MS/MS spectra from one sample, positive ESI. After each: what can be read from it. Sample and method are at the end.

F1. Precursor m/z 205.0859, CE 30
dominant, over 70%: 149.0233 [C8H5O3+ (C4H8 lost)]
trace, up to 10%: 57.0699 [C4H9+]
Interpretation: The ion is C12H13O3+. Estimated probability 1.00. Elutes at 6.0 min.
Ranked candidates for C12H14O4 [M+H-H2O]+: Diethyl phthalate, CCOC(=O)c1ccccc1C(=O)OCC: 0.30; Monobutyl phthalate, CCCCOC(=O)c1ccccc1C(=O)O: 0.08; other: 0.62

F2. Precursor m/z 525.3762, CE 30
dominant, over 70%: 525.3760 [C28H54NaO7+ precursor]
trace, up to 10%: 89.0594 95.0854 [C7H11+] 133.0858 83.0855 [C6H11+] 71.0855 [C5H11+]
Interpretation: Ion C28H54NaO7+, likely [M+Na]+ of C28H54O7; structure open. This ion alone may not settle the call. Estimated probability 0.92. Elutes at 6.1 min.

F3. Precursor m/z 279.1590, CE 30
dominant, over 70%: 149.0233 [C8H5O3+]
trace, up to 10%: 95.0855 [C7H11+] 81.0699 [C6H9+] 67.0542 [C5H7+] 109.1012 [C8H13+] 57.0699 [C4H9+] 123.1169 [C9H15+] 71.0854 99.0804 137.1326
Interpretation: C16H22O4, [M+H]+: Dibutyl phthalate or an isomer (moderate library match). CCCCOC(=O)c1ccccc1C(=O)OCCCC. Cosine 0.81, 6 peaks. Elutes at 6.1 min.

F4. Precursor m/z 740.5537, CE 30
dominant, over 70%: 309.2787 [C20H37O2+]
minor, 10 to 30%: 89.0597 [C4H9O2+] 306.2794 [C20H36NO+] 133.0860 [C6H13O3+]
trace, up to 10%: 310.2819 87.0441 95.0855 81.0699
Interpretation: Ion C38H78NO12+, likely [M+NH4]+ of C38H74O12; structure open. Class: Fatty Acyls. Estimated probability 0.99. Elutes at 6.1 min.
Ranked candidates for C38H74O12 [M+NH4]+: CCCCCCCCC=CCCCCCCCC(=O)OCCOCCOCCOCCOCCOCCOCCOCCOCCOCCO (in silico): 0.22; other: 0.78

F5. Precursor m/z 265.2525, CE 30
dominant, over 70%: 265.2525 [C18H33O+ precursor] 83.0856 [C6H11+] 97.1012 [C7H13+] 69.0699 [C5H9+] 95.0855 [C7H11+] 247.2419 [C18H31+ (H2O lost)]
major, 30 to 70%: 81.0699 [C6H9+] 109.1012 [C8H13+] 135.1169 [C10H15+] 121.1012 [C9H13+] 149.1325 [C11H17+] 111.1168 [C8H15+]
minor, 10 to 30%: 57.0699 [C4H9+] 123.1168 [C9H15+] 163.1480 [C12H19+] 67.0543 [C5H7+] 107.0856 [C8H11+] 71.0856 [C5H11+] 55.0543 [C4H7+] 93.0698 [C7H9+] 177.1637 [C13H21+ (C5H12O lost)] 85.1011 [C6H13+]
Interpretation: The ion is C18H33O+. Class: Fatty Acyls. Estimated probability 1.00. Elutes at 6.1 min.

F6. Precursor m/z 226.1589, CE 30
dominant, over 70%: 226.1588 [C16H20N+ precursor]
trace, up to 10%: 100.1118 [C6H14N+] 170.0963 [C12H12N+ (C4H8 lost)]
Interpretation: The ion is C16H20N+. Estimated probability 0.98. Elutes at 6.1 min.

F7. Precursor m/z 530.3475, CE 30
dominant, over 70%: 133.1012 [C10H13+]
major, 30 to 70%: 171.1015 [C9H15O3+]
minor, 10 to 30%: 149.0961 [C10H13O+] 189.1121 [C9H17O4+] 85.0648 [C5H9O+] 153.0911 [C9H13O2+]
trace, up to 10%: 111.0804 [C7H11O+] 127.0754 [C7H11O2+] 69.0699 [C5H9+] 474.3130 147.0804 109.0650 85.0284 81.0699 129.0913 125.0959 134.1046 69.0336 91.0541 107.0854
Interpretation: The ion is C31H48NO6+. Estimated probability 0.97. Elutes at 6.3 min.

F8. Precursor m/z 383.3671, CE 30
dominant, over 70%: 383.3676 [C28H47+ precursor]
major, 30 to 70%: 147.1167 [C11H15+] 161.1325 [C12H17+] 135.1168 [C10H15+] 109.1012 [C8H13+] 95.0855 [C7H11+]
minor, 10 to 30%: 175.1482 [C13H19+] 81.0699 [C6H9+] 149.1325 [C11H17+] 97.1012 [C7H13+] 123.1168 [C9H15+] 215.1790 [C16H23+] 83.0855 [C6H11+] 189.1636 [C14H21+] 243.2104 [C18H27+] 71.0856 [C5H11+] 121.1011 [C9H13+] 57.0699 [C4H9+] 203.1790 [C15H23+] 133.1011 [C10H13+] 85.1011 [C6H13+] 257.2261 [C19H29+]
Interpretation: The ion is C28H47+. Estimated probability 1.00. Elutes at 6.3 min.

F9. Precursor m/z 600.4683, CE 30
dominant, over 70%: 89.0596 [C4H9O2+]
major, 30 to 70%: 133.0858 [C6H13O3+]
minor, 10 to 30%: 71.0855 [C5H11+] 85.1011 [C6H13+] 177.1120 [C8H17O4+]
trace, up to 10%: 282.2790 [C18H36NO+] 81.0698 [C6H9+] 95.0855 [C7H11+] 87.0440 [C4H7O2+] 130.0861 67.0543 [C5H7+] 73.0647 [C4H9O+] 97.1011 [C7H13+] 582.5482 300.2893 [C18H38NO2+] 117.0909 [C6H13O2+] 264.2687 [C18H34N+] 83.0855 109.1011 69.0698 121.1012 111.1166
Interpretation: The ion is C30H66NO10+. Estimated probability 1.00. Elutes at 6.5 min.

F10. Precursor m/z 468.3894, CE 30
dominant, over 70%: 89.0597
major, 30 to 70%: 133.0859
minor, 10 to 30%: 71.0856 [C5H11+] 57.0699 [C4H9+] 85.1012 [C6H13+] 177.1121
trace, up to 10%: 130.0863 73.0648 [C4H9O+] 283.1754 [C12H27O7+] 99.1170 97.1012 87.0442 239.1496 117.0907 113.1324 111.1162
Interpretation: Ion C24H54NO7+, likely [M+NH4]+ of C24H50O7; structure open. Class: Organooxygen compounds. Estimated probability 0.99. Elutes at 6.5 min.
Ranked candidates for C24H50O7 [M+NH4]+: Hexaethylene glycol monododecyl ether, CCCCCCCCCCCCOCCOCCOCCOCCOCCOCCO: 0.56; other: 0.44

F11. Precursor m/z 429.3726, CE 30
dominant, over 70%: 165.0910 [C10H13O2+]
minor, 10 to 30%: 163.1117 [C11H15O+] 205.1222 [C13H17O2+] 71.0856 [C5H11+] 429.3747 [C29H49O2+ precursor] 191.1065 [C12H15O2+] 57.0699 [C4H9+]
trace, up to 10%: 219.1376 [C14H19O2+] 177.0910 [C11H13O2+] 149.0960 [C10H13O+] 85.1011 [C6H13+] 175.1118 [C12H15O+] 95.0855 [C7H11+] 233.1536 [C15H21O2+] 81.0699 201.1276 303.2310 69.0699 289.2162 247.1694 401.3396 275.2009
Interpretation: The ion is C29H49O2+. Estimated probability 0.99. Elutes at 6.5 min.

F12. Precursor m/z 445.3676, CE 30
dominant, over 70%: 139.0753 [C8H11O2+]
major, 30 to 70%: 83.0856 [C6H11+] 69.0699 [C5H9+] 97.1012 [C7H13+] 95.0855 [C7H11+] 57.0699 [C4H9+] 71.0855 [C5H11+] 81.0699 [C6H9+] 111.1169 [C8H15+]
minor, 10 to 30%: 445.3702 [C29H49O3+ precursor] 109.1011 [C8H13+] 165.0548 [C9H9O3+] 165.0908 [C10H13O2+] 307.2998 [C21H39O+] 149.1323 [C11H17+] 85.1011 [C6H13+] 163.1481 [C12H19+] 123.1170 [C9H15+] 193.0858 [C11H13O3+] 107.0855 [C8H11+] 151.0755 [C9H11O2+] 135.1167 [C10H15+]
Interpretation: The ion is C29H49O3+. Estimated probability 0.98. Elutes at 6.5 min.

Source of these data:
Source: Lacticaseibacillus casei
Mass spectrometer: Thermo Orbitrap Exploris 120
Material: bacterial cells
Genotype: wild type
Medium: MRS
Method: positive ion mode, reversed phase
Treatment: hydrogen peroxide oxidative stress
Time: 2 hours
Dose: 1.5 mM
Dataset: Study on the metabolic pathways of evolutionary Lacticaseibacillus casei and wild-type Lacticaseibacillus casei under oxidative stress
